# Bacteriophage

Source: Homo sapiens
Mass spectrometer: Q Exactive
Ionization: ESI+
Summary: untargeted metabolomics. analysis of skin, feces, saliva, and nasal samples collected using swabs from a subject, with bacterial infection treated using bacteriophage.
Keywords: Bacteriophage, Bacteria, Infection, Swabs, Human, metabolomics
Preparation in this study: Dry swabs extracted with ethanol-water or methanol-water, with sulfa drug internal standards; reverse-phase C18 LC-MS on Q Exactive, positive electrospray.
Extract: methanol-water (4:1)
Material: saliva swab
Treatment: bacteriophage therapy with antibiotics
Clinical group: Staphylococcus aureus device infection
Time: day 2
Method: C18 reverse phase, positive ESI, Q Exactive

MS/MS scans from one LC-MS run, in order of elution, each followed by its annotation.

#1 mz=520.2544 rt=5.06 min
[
59.0497 : 7 (C3H7O+)
60.0813 : 2
86.0967 : 10
104.1071 : 2
105.0337 : 6 (C7H5O+)
117.0913 : 4
125.0000 : 5
149.0595 : 1
163.0756 : 24 (C10H11O2+)
184.0736 : 100 (C9H12O4+•)
207.0653 : 1
]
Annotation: Formula only (level 4): ion C27H38NO9+; adduct uncertain.

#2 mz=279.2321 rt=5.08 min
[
57.0704 : 48 (C4H9+)
67.0547 : 70 (C5H7+)
69.0703 : 20 (C5H9+)
71.0859 : 30 (C5H11+)
81.0702 : 100 (C6H9+)
83.0858 : 19 (C6H11+)
93.0700 : 22 (C7H9+)
95.0857 : 88 (C7H11+)
107.0856 : 20 (C8H11+)
109.1013 : 42 (C8H13+)
121.1013 : 33 (C9H13+)
123.1169 : 28 (C9H15+)
127.1119 : 15 (C8H15O+)
135.1169 : 22 (C10H15+)
137.1326 : 16 (C10H17+)
141.1275 : 24 (C9H17O+)
261.2216 : 24 (C18H29O+)
279.2322 : 84 (precursor)
]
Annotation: The ion is C18H31O2+. Confidence 1.00.

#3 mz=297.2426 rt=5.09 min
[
57.0705 : 42 (C4H9+)
67.0547 : 58 (C5H7+)
69.0703 : 41 (C5H9+)
71.0859 : 31 (C5H11+)
79.0545 : 26 (C6H7+)
81.0702 : 100 (C6H9+)
83.0858 : 43 (C6H11+)
93.0700 : 36 (C7H9+)
95.0857 : 92 (C7H11+)
97.1013 : 27 (C7H13+)
107.0857 : 31 (C8H11+)
109.1013 : 47 (C8H13+)
121.1013 : 59 (C9H13+)
123.1169 : 32 (C9H15+)
135.1170 : 39 (C10H15+)
149.1328 : 23 (C11H17+)
261.2218 : 44 (C18H29O+)
279.2323 : 97 (C18H31O2+)
]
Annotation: The ion is C18H33O3+. Confidence 1.00.

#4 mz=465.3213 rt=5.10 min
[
67.0546 : 9 (C5H7+)
81.0702 : 12 (C6H9+)
83.0857 : 11 (C6H11+)
93.0701 : 10 (C7H9+)
95.0858 : 20 (C7H11+)
97.1014 : 26 (C7H13+)
107.0859 : 15 (C8H11+)
109.1014 : 9 (C8H13+)
123.0807 : 53 (C8H11O+)
125.0963 : 34 (C8H13O+)
189.1129 : 17 (C9H17O4+)
287.2002 : 10 (C19H27O2+)
383.2949 : 12 (C26H39O2+)
401.3058 : 27 (C26H41O3+)
411.2888 : 22 (C27H39O3+)
419.3154 : 13 (C26H43O4+)
429.3010 : 76 (C27H41O4+)
447.3114 : 100 (C27H43O5+)
]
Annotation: The ion is C27H45O6+. Confidence 0.97.

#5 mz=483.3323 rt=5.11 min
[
55.0548 : 10 (C4H7+)
67.0549 : 13 (C5H7+)
81.0701 : 8 (C6H9+)
83.0859 : 9 (C6H11+)
95.0857 : 19 (C7H11+)
97.1013 : 23 (C7H13+)
107.0858 : 9 (C8H11+)
123.0806 : 41 (C8H11O+)
125.0962 : 24 (C8H13O+)
189.1124 : 16 (C9H17O4+)
383.2938 : 10 (C26H39O2+)
401.3051 : 27 (C26H41O3+)
411.2898 : 16 (C27H39O3+)
419.3173 : 11 (C26H43O4+)
429.3004 : 79 (C27H41O4+)
447.3105 : 100 (C27H43O5+)
465.3228 : 57 (C27H45O6+)
483.3395 : 13
]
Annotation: The ion is C27H47O7+. Confidence 0.98.

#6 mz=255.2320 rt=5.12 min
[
55.0549 : 36 (C4H7+)
57.0705 : 96 (C4H9+)
67.0546 : 35 (C5H7+)
69.0703 : 100 (C5H9+)
71.0859 : 70 (C5H11+)
81.0702 : 68 (C6H9+)
83.0858 : 90 (C6H11+)
93.0702 : 31 (C7H9+)
95.0857 : 71 (C7H11+)
97.1014 : 74 (C7H13+)
107.0856 : 37 (C8H11+)
109.1014 : 48 (C8H13+)
121.1014 : 44 (C9H13+)
135.1169 : 49 (C10H15+)
149.1327 : 50
163.1483 : 45
219.2113 : 75 (C16H27+)
237.2218 : 38 (C16H29O+)
]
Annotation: The ion is C16H31O2+. Class: Fatty Acyls. Confidence 1.00.

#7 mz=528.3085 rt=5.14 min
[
55.0549 : 6 (C4H7+)
67.0547 : 18 (C5H7+)
69.0703 : 5 (C5H9+)
79.0545 : 13 (C6H7+)
81.0702 : 18 (C6H9+)
83.0858 : 5 (C6H11+)
89.0599 : 8
91.0545 : 16 (C7H7+)
93.0700 : 19 (C7H9+)
95.0857 : 15 (C7H11+)
105.0700 : 9 (C8H9+)
107.0854 : 8 (C8H11+)
109.1015 : 6 (C8H13+)
119.0858 : 10 (C9H11+)
121.1014 : 6 (C9H13+)
133.0860 : 6
133.1014 : 9 (C10H13+)
387.2899 : 100 (C25H39O3+)
]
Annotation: Level 3: LPE 22:5 | C27H46NO7P | [M+H]+.

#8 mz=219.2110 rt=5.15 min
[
55.0548 : 6 (C4H7+)
67.0547 : 13 (C5H7+)
69.0703 : 12 (C5H9+)
79.0546 : 13 (C6H7+)
81.0702 : 30 (C6H9+)
83.0859 : 8 (C6H11+)
93.0701 : 34 (C7H9+)
95.0857 : 30 (C7H11+)
107.0857 : 35 (C8H11+)
109.1014 : 18 (C8H13+)
121.1014 : 52 (C9H13+)
123.1171 : 13 (C9H15+)
135.1170 : 54 (C10H15+)
137.1327 : 10 (C10H17+)
149.1328 : 42 (C11H17+)
163.1484 : 25 (C12H19+)
177.1639 : 9 (C13H21+)
219.2112 : 100 (precursor)
]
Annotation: The ion is C16H27+. Confidence 1.00.

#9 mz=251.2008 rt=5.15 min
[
55.0185 : 30 (C3H3O+)
55.0549 : 41 (C4H7+)
57.0705 : 30 (C4H9+)
67.0547 : 66 (C5H7+)
69.0703 : 32 (C5H9+)
81.0702 : 82 (C6H9+)
83.0858 : 27 (C6H11+)
93.0701 : 49 (C7H9+)
95.0858 : 93 (C7H11+)
97.1015 : 31 (C7H13+)
107.0857 : 49 (C8H11+)
109.1013 : 50 (C8H13+)
121.1014 : 63 (C9H13+)
123.1171 : 32 (C9H15+)
125.0964 : 100 (C8H13O+)
135.1171 : 40 (C10H15+)
233.1905 : 28 (C16H25O+)
251.2014 : 97 (precursor)
]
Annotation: The ion is C16H27O2+. Confidence 1.00.

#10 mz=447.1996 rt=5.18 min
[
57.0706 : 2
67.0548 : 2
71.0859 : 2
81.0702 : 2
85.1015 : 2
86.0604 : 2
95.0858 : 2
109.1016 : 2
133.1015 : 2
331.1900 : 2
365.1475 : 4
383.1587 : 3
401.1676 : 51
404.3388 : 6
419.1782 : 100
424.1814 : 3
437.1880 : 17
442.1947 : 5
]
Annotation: No confident match or formula.

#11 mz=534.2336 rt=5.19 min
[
105.0336 : 12 (C7H5O+)
113.0598 : 4 (C6H9O2+)
149.0600 : 100 (C9H9O2+)
193.0862 : 18 (C11H13O3+)
307.1181 : 3
351.1446 : 3
]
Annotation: Likely formula C27H32O10 ([M+NH4]+, ion C27H36NO10+). Class: Benzene and substituted derivatives. Confidence 0.96.
Ranked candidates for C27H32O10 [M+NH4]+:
O=C(CCCC(=O)OCCOCCOC(=O)c1ccccc1)OCCOCCOC(=O)c1ccccc1 (in silico) (20%)
something else (80%)

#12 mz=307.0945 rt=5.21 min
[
57.0705 : 2
67.0548 : 3
69.0704 : 2
71.0861 : 2
81.0702 : 6 (C6H9+)
91.0543 : 2
93.0702 : 2
95.0855 : 5 (C7H11+)
105.0337 : 37 (C7H5O+)
107.0859 : 2
109.1013 : 4
121.1016 : 2
123.1169 : 2
149.0603 : 6 (C9H9O2+)
163.0757 : 100 (C10H11O2+)
191.1065 : 2
195.0788 : 3
307.0946 : 76 (precursor)
]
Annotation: Likely formula C17H16O4 ([M+Na]+, ion C17H16NaO4+). Confidence 0.91.
Ranked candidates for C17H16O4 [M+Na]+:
CC(COC(=O)c1ccccc1)OC(=O)c1ccccc1 (47%)
3-benzoyloxypropyl benzoate, O=C(OCCCOC(=O)c1ccccc1)c1ccccc1 (14%)
something else (39%)

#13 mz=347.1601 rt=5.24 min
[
57.0704 : 1
81.0700 : 1
93.0698 : 2
95.0857 : 2
97.1016 : 2
105.0334 : 2 (C7H5O+)
107.0854 : 2
119.0854 : 2
121.1012 : 2
123.1165 : 2
155.0681 : 17 (C6H12NaO3+)
160.9611 : 3 (C2H3NaO5P+)
178.9724 : 2
235.0347 : 36 (C6H13NaO6P+)
291.0973 : 54 (C10H21NaO6P+)
301.2534 : 1
329.2494 : 2
347.1599 : 100 (precursor)
]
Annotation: Likely formula C14H29O6P ([M+Na]+, ion C14H29NaO6P+). Confidence 0.97.
Ranked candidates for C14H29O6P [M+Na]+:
CCCCOC(=O)COP(=O)(OCCCC)OCCCC (in silico) (17%)
something else (83%)

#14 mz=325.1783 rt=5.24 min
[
57.0705 : 3
81.0703 : 1
95.0858 : 1
98.9844 : 17 (H4O4P+)
109.1014 : 1
110.9843 : 3
138.9793 : 36 (C2H4O5P+)
156.9900 : 100 (C2H6O6P+)
213.0526 : 40 (C6H14O6P+)
269.1153 : 4
]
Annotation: Likely formula C14H29O6P ([M+H]+, ion C14H30O6P+). Class: Organic phosphonic acids and derivatives. Confidence 0.90.

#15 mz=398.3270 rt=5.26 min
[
57.0340 : 1
57.0705 : 2
60.0450 : 1
60.0814 : 12 (C3H10N+)
67.0548 : 1
69.0704 : 2
81.0701 : 2
83.0861 : 3
85.0287 : 100 (C4H5O2+)
95.0856 : 2
97.1015 : 2
109.1015 : 2
135.1171 : 1
144.1021 : 3
219.2106 : 1
237.2225 : 1
339.2538 : 4 (C20H35O4+)
398.3278 : 50 (precursor)
]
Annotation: The ion is C23H44NO4+. Class: Fatty Acyls. Confidence 1.00.

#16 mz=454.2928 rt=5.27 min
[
57.0705 : 12 (C4H9+)
62.0606 : 22 (C2H8NO+)
69.0703 : 5 (C5H9+)
71.0860 : 14 (C5H11+)
81.0703 : 5 (C6H9+)
83.0857 : 4 (C6H11+)
85.1014 : 11 (C6H13+)
89.0598 : 11 (C4H9O2+)
95.0857 : 8 (C7H11+)
97.1014 : 3
109.1013 : 5 (C8H13+)
123.1168 : 4
133.0861 : 6 (C6H13O3+)
155.0109 : 7 (C3H8O5P+)
216.0629 : 4
282.2796 : 16 (C18H36NO+)
313.2743 : 100 (C19H37O3+)
393.2403 : 5 (C19H38O6P+)
]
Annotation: LPE 16:0, C21H44NO7P, [M+H]+; lysophosphatidylethanolamine by its class-specific fragments.

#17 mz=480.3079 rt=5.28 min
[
55.0548 : 4 (C4H7+)
57.0341 : 5 (C3H5O+)
57.0705 : 6 (C4H9+)
67.0547 : 5 (C5H7+)
69.0703 : 11 (C5H9+)
71.0859 : 4
81.0702 : 9 (C6H9+)
83.0858 : 11 (C6H11+)
93.0700 : 3
95.0857 : 11 (C7H11+)
97.1014 : 8 (C7H13+)
107.0856 : 3
109.1014 : 6 (C8H13+)
111.1168 : 3
121.1014 : 6 (C9H13+)
135.1170 : 7 (C10H15+)
308.2942 : 3
339.2900 : 100 (C21H39O3+)
]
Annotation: Level 3: LPE 18:1 | C23H46NO7P | [M+H]+.

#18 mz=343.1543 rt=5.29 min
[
67.0545 : 3
79.0547 : 7 (C6H7+)
83.0494 : 8 (C5H7O+)
85.0405 : 3
95.0857 : 4
105.0337 : 87 (C7H5O+)
107.0493 : 11 (C7H7O+)
123.1154 : 3
125.0597 : 9 (C7H9O2+)
135.0436 : 4
143.0339 : 4 (C6H7O4+)
153.0552 : 15 (C8H9O3+)
163.0757 : 100 (C10H11O2+)
171.0658 : 5 (C8H11O4+)
182.8679 : 3
195.9371 : 3
213.0764 : 9 (C10H13O5+)
247.1346 : 4
]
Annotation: The ion is C20H23O5+. Class: Benzene and substituted derivatives. Confidence 0.99.

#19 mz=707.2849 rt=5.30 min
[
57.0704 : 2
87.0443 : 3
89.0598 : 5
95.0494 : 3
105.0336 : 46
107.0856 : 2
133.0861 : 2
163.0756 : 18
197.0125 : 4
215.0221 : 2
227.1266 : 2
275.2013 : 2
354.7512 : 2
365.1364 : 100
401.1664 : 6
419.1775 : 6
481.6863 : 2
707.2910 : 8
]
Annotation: Not annotated.

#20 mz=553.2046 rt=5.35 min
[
57.0704 : 4 (C4H9+)
71.0859 : 5 (C5H11+)
87.0441 : 4 (C4H7O2+)
89.0599 : 11 (C4H9O2+)
105.0335 : 3 (C7H5O+)
133.0862 : 6 (C6H13O3+)
149.0601 : 9 (C9H9O2+)
150.0631 : 4
151.0660 : 2
193.0860 : 2 (C11H13O3+)
221.0805 : 2 (C12H13O4+)
227.2009 : 3 (C14H27O2+)
233.0783 : 2 (C11H14NaO4+)
239.0924 : 2 (C12H15O5+)
333.0943 : 15 (C15H18NaO7+)
431.1685 : 2 (C21H28NaO8+)
493.2407 : 2
553.2048 : 100 (precursor)
]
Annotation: Likely formula C28H34O10 ([M+Na]+, ion C28H34NaO10+). Class: Benzene and substituted derivatives. This ion alone may not settle the call. Confidence 0.90.

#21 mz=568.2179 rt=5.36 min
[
105.0336 : 14 (C7H5O+)
149.0599 : 100 (C9H9O2+)
163.0755 : 1
193.0861 : 23 (C11H13O3+)
]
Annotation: Likely formula C30H30O10 ([M+NH4]+, ion C30H34NO10+). Confidence 0.99.
Ranked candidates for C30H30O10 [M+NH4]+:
O=C(OCCOCCOC(=O)c1ccccc1C(=O)OCCOCCOC(=O)c1ccccc1)c1ccccc1 (in silico) (19%)
something else (81%)

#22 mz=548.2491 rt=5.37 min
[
89.0599 : 2
105.0336 : 37 (C7H5O+)
113.0596 : 4
141.0545 : 1
149.0600 : 54 (C9H9O2+)
163.0756 : 100 (C10H11O2+)
184.0737 : 13 (C9H12O4+•)
193.0860 : 8 (C11H13O3+)
351.1444 : 7 (C18H23O7+)
]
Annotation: Likely formula C28H34O10 ([M+NH4]+, ion C28H38NO10+). Class: Benzene and substituted derivatives. Confidence 0.97.

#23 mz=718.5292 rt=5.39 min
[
57.0705 : 28 (C4H9+)
71.0861 : 25 (C5H11+)
73.0651 : 9 (C4H9O+)
75.0829 : 4
85.1013 : 29 (C6H13+)
87.0443 : 14 (C4H7O2+)
89.0599 : 100 (C4H9O2+)
97.1013 : 6 (C7H13+)
99.1172 : 4 (C7H15+)
117.0912 : 14 (C6H13O2+)
121.0643 : 6 (C8H9O+)
133.0862 : 56 (C6H13O3+)
177.1124 : 12 (C8H17O4+)
197.1630 : 4
222.2352 : 5
227.8591 : 5
447.3465 : 6
]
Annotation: Likely formula C35H72O13 ([M+NH4]+, ion C35H76NO13+). Class: Organooxygen compounds. Confidence 0.98.
Ranked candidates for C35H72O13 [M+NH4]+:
CCCCCCCCCCCOCCOCCOCCOCCOCCOCCOCCOCCOCCOCCOCCOCCO (48%)
something else (52%)

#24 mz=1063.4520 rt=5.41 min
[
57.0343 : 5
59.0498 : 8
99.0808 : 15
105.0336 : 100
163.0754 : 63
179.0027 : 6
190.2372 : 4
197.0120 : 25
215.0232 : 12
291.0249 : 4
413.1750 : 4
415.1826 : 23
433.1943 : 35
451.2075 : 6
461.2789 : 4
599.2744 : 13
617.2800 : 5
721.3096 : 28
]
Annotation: Unassigned.

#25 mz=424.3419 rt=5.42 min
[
55.0548 : 4 (C4H7+)
57.0340 : 2
57.0705 : 4 (C4H9+)
60.0813 : 15 (C3H10N+)
69.0704 : 8 (C5H9+)
71.0860 : 3
81.0703 : 4 (C6H9+)
83.0856 : 6 (C6H11+)
85.0287 : 100 (C4H5O2+)
89.0599 : 4
95.0857 : 4 (C7H11+)
97.1014 : 4
109.1013 : 3
123.1170 : 2
133.0860 : 2
144.1021 : 3
265.2533 : 2
424.3426 : 50 (precursor)
]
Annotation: The ion is C25H46NO4+. Class: Fatty Acyls. Confidence 1.00.

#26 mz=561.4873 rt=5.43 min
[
57.0705 : 10 (C4H9+)
67.0547 : 29 (C5H7+)
69.0703 : 17 (C5H9+)
71.0860 : 11 (C5H11+)
81.0702 : 42 (C6H9+)
83.0858 : 16 (C6H11+)
89.0598 : 20
93.0700 : 11 (C7H9+)
95.0857 : 47 (C7H11+)
97.1014 : 14 (C7H13+)
109.1013 : 25 (C8H13+)
121.1013 : 11 (C9H13+)
123.1169 : 13 (C9H15+)
133.0862 : 11
307.2641 : 12 (C20H35O2+)
321.2787 : 9 (C21H37O2+)
543.4797 : 12 (C36H63O3+)
561.4875 : 100 (precursor)
]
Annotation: The ion is C36H65O4+. Confidence 1.00.

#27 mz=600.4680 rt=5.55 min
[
57.0704 : 44 (C4H9+)
69.0703 : 4 (C5H9+)
71.0859 : 39 (C5H11+)
73.0651 : 7 (C4H9O+)
85.1014 : 31 (C6H13+)
87.0443 : 7 (C4H7O2+)
89.0599 : 100 (C4H9O2+)
97.1013 : 5 (C7H13+)
99.1169 : 7 (C7H15+)
111.1169 : 6 (C8H15+)
113.1326 : 4 (C8H17+)
117.0911 : 7 (C6H13O2+)
133.0860 : 62 (C6H13O3+)
177.1123 : 20 (C8H17O4+)
221.1387 : 4 (C10H21O5+)
257.2474 : 3 (C16H33O2+)
415.2545 : 3 (C18H39O10+)
583.4420 : 4 (C30H63O10+)
]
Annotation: Polidocanol, C30H62O10, [M+NH4]+, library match (level 2). SMILES C(CCC)CCCCCCCCOCCOCCOCCOCCOCCOCCOCCOCCOCCO The spectrum does not place double bonds or branches. Compound class: Organic oxygen compounds > Organooxygen compounds.

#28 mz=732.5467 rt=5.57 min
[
57.0705 : 40 (C4H9+)
69.0704 : 4
71.0859 : 37 (C5H11+)
73.0652 : 9 (C4H9O+)
85.1014 : 28 (C6H13+)
87.0443 : 12 (C4H7O2+)
89.0599 : 100 (C4H9O2+)
97.1013 : 4
99.1169 : 7 (C7H15+)
111.1170 : 4 (C8H15+)
113.1326 : 4
117.0912 : 10 (C6H13O2+)
131.0703 : 4 (C6H11O3+)
133.0861 : 60 (C6H13O3+)
169.1954 : 3
177.1124 : 18 (C8H17O4+)
221.1391 : 3
301.2739 : 3
]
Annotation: Likely formula C36H74O13 ([M+NH4]+, ion C36H78NO13+). Class: Organooxygen compounds. Confidence 0.91.
Ranked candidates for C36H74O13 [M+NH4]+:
CCCCCCCCCCCCOCCOCCOCCOCCOCCOCCOCCOCCOCCOCCOCCOCCO (46%)
something else (54%)

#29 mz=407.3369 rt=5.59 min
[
57.0705 : 58 (C4H9+)
69.0703 : 4 (C5H9+)
71.0859 : 50 (C5H11+)
73.0652 : 3 (C4H9O+)
83.0859 : 2 (C6H11+)
85.1014 : 35 (C6H13+)
89.0599 : 100
97.1013 : 5 (C7H13+)
99.1170 : 6 (C7H15+)
107.0704 : 2
111.1170 : 4 (C8H15+)
113.1326 : 2 (C8H17+)
133.0861 : 50
151.0968 : 4 (C6H15O4+)
177.1124 : 9
195.1228 : 3 (C8H19O5+)
239.1492 : 16 (C10H23O6+)
407.3354 : 4 (precursor)
]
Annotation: [M+H]+, C22H46O6, CCCCCCCCCCCCOCCOCCOCCOCCOCCO, Laureth-5 [level 2] Chain, branch and double-bond positions are not determined. Belongs to Organic oxygen compounds / Organooxygen compounds.
